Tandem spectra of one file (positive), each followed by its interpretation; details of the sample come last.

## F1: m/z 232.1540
large [over 25%] at m/z 85.0283 [C4H5O2+], 232.1540 [C11H22NO4+ (precursor)].
medium [5 to 25%] at m/z 60.0810 [C3H10N+], 173.0807 [C8H13O4+ loss of C3H9N].
small [up to 5%] at m/z 144.1018 [C7H14NO2+ loss of C4H8O2].
Annotation?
C11H22NO4, seen as [M]+: CAR 4:0. Branching and the place of the chain on the backbone are not determined. Compound class: acylcarnitine. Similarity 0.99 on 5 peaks. Observed at 0.8 min.

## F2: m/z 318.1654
large [over 25%] at m/z 72.0807 [C4H10N+], 86.0963 [C5H12N+].
medium [5 to 25%] at m/z 70.0651 [C4H8N+], 84.0443 [C4H6NO+], 84.0807 [C5H10N+], 102.0549 [C4H8NO2+], 118.0859 [C5H12NO2+], 132.1018 [C6H14NO2+], 141.0656 [C6H9N2O2+], 143.1178 [C7H15N2O+], 148.0602 [C5H10NO4+], 155.0815 [C7H11N2O2+], 157.1336 [C8H17N2O+], 159.0761 [C6H11N2O3+], 171.1123 [C8H15N2O2+], 171.1489 [C9H19N2O+], 173.0920 [C7H13N2O3+], 185.1644 [C10H21N2O+], 187.0715 [C7H11N2O4+], 201.0866 [C8H13N2O4+], 201.1230 [C9H17N2O3+], 213.1599 [C11H21N2O2+], 229.1179 [C10H17N2O4+ loss of C3H7NO2].
small [up to 5%] at m/z 55.0545 [C4H7+], 56.0496, 69.0699 [C5H9+], 120.0806 [C8H10N+], 129.1021, 130.0497 [C5H8NO3+], 137.0457, 169.0968, 183.1130, 185.1295, 189.1231 [C8H17N2O3+], 199.1445, 205.0819.
Annotation?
C13H24N3O6+; most likely C13H23N3O6 as [M+H]+. No structure assigned. Observed at 0.8 min.
Possible structures for C13H23N3O6 [M+H]+ (probability): Ala-Val-Glu, CC(N)C(=O)NC(C(=O)NC(CCC(=O)O)C(=O)O)C(C)C 0.09; Val-Ala-Glu, CC(NC(=O)C(N)C(C)C)C(=O)NC(CCC(=O)O)C(=O)O 0.07; Gly-Ile-Glu, CCC(C)C(NC(=O)CN)C(=O)NC(CCC(=O)O)C(=O)O 0.03; other 0.81

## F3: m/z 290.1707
large [over 25%] at m/z 60.0446 [C2H6NO+], 72.0808 [C4H10N+], 74.0600 [C3H8NO+], 86.0963 [C5H12N+], 131.0814 [C5H11N2O2+], 143.1178 [C7H15N2O+], 159.0762 [C6H11N2O3+], 173.1283 [C8H17N2O2+].
medium [5 to 25%] at m/z 56.0498 [C3H6N+], 70.0652 [C4H8N+], 84.0443 [C4H6NO+], 84.0808 [C5H10N+], 86.0600 [C4H8NO+], 87.0552 [C3H7N2O+], 101.0706 [C4H9N2O+], 113.0709 [C5H9N2O+], 120.0654 [C4H10NO3+], 120.0807 [C8H10N+], 132.1019 [C6H14NO2+], 145.0971 [C6H13N2O2+], 171.1122 [C8H15N2O2+], 173.0921 [C7H13N2O3+], 187.1441 [C9H19N2O2+], 201.1235 [C9H17N2O3+ loss of C3H7NO2], 215.1387 [C10H19N2O3+ loss of C2H5NO2], 219.1342 [C9H19N2O4+ loss of C3H5NO], 272.1607 [C12H22N3O4+ loss of H2O], 290.1699 [C12H24N3O5+ (precursor)].
small [up to 5%] at m/z 58.0652 [C3H8N+], 75.0553, 83.0602, 102.0551 [C4H8NO2+], 128.0707 [C6H10NO2+], 128.1069, 157.1336, 189.1234 [C8H17N2O3+].
Annotation?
C12H24N3O5+; most likely C12H23N3O5 as [M+H]+. No structure assigned. Likely class: Carboxylic acids and derivatives. Observed at 0.7 min.
Possible structures for C12H23N3O5 [M+H]+ (probability): Thr-Gly-Leu, CC(C)CC(NC(=O)CNC(=O)C(N)C(C)O)C(=O)O 0.29; Thr-Gly-Ile, CCC(C)C(NC(=O)CNC(=O)C(N)C(C)O)C(=O)O 0.13; other 0.58

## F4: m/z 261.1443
large [over 25%] at m/z 72.0808 [C4H10N+], 84.0443 [C4H6NO+], 86.0963 [C5H12N+], 132.1018 [C6H14NO2+], 162.0759 [C6H12NO4+ loss of C5H9NO], 197.1284 [C10H17N2O2+ loss of CH2O2 + H2O], 243.1332 [C11H19N2O4+ loss of H2O].
medium [5 to 25%] at m/z 55.0545 [C4H7+], 56.0497 [C3H6N+], 84.0808 [C5H10N+], 87.0996, 98.9841, 102.0548 [C4H8NO2+], 116.0705 [C5H10NO2+], 120.0806 [C8H10N+], 129.0658 [C5H9N2O2+], 130.0498 [C5H8NO3+], 243.1535, 244.1380, 261.1469 [C11H21N2O5+ (precursor)].
small [up to 5%] at m/z 69.0699, 70.0652 [C4H8N+], 83.0602, 85.0284, 85.0477, 141.0659, 145.0502, 148.0601, 198.1327, 225.1228 [C11H17N2O3+ loss of 2 H2O].
Which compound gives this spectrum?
C11H21N2O5+; most likely C11H20N2O5 as [M+H]+. No structure assigned. Likely class: Carboxylic acids and derivatives. Observed at 0.7 min.
Possible structures for C11H20N2O5 [M+H]+ (probability): glutamylisoleucine, CCC(C)C(NC(=O)C(N)CCC(=O)O)C(=O)O 0.10; Glu-Leu, CC(C)CC(NC(=O)C(N)CCC(=O)O)C(=O)O 0.07; other 0.83

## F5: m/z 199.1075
large [over 25%] at m/z 69.0699 [C5H9+], 70.0651 [C4H8N+], 72.0808 [C4H10N+], 74.0964 [C4H12N+], 86.0963 [C5H12N+], 100.0756 [C5H10NO+ loss of C4H5NO2], 121.0760 [C7H9N2+ loss of C2H6O3], 144.9972, 163.0865 [C9H11N2O+ loss of 2 H2O], 181.0972 [C9H13N2O2+ loss of H2O], 199.1076 [C9H15N2O3+ (precursor)].
medium [5 to 25%] at m/z 55.0546 [C4H7+], 57.0701 [C4H9+], 67.0544 [C5H7+], 79.0542 [C6H7+], 80.9451, 81.0698 [C6H9+], 83.0490 [C5H7O+], 83.0854 [C6H11+], 84.0443 [C4H6NO+], 84.0808 [C5H10N+], 93.0698 [C7H9+], 95.0854 [C7H11+], 97.0648 [C6H9O+], 107.0853 [C8H11+ loss of CH4N2O3], 116.9660, 121.1009, 125.0709 [C6H9N2O+ loss of C3H6O2], 130.9817, 133.0761 [C8H9N2+ loss of CH6O3], 135.0914 [C8H11N2+ loss of CH2O2 + H2O], 135.1167, 142.9819, 153.1013 [C8H13N2O+ loss of CH2O2], 154.9817, 170.9763.
Best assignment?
The ion is C9H15N2O3+. Observed at 0.7 min.

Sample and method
Organism or sample type: Mus musculus
MS platform: Q Exactive
Health: Chagas disease (infected)
Material: stomach tissue
Time: 89 days
Stomach position: right
Method: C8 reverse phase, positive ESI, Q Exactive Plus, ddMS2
Project: Mice GIMap Stomach Positive
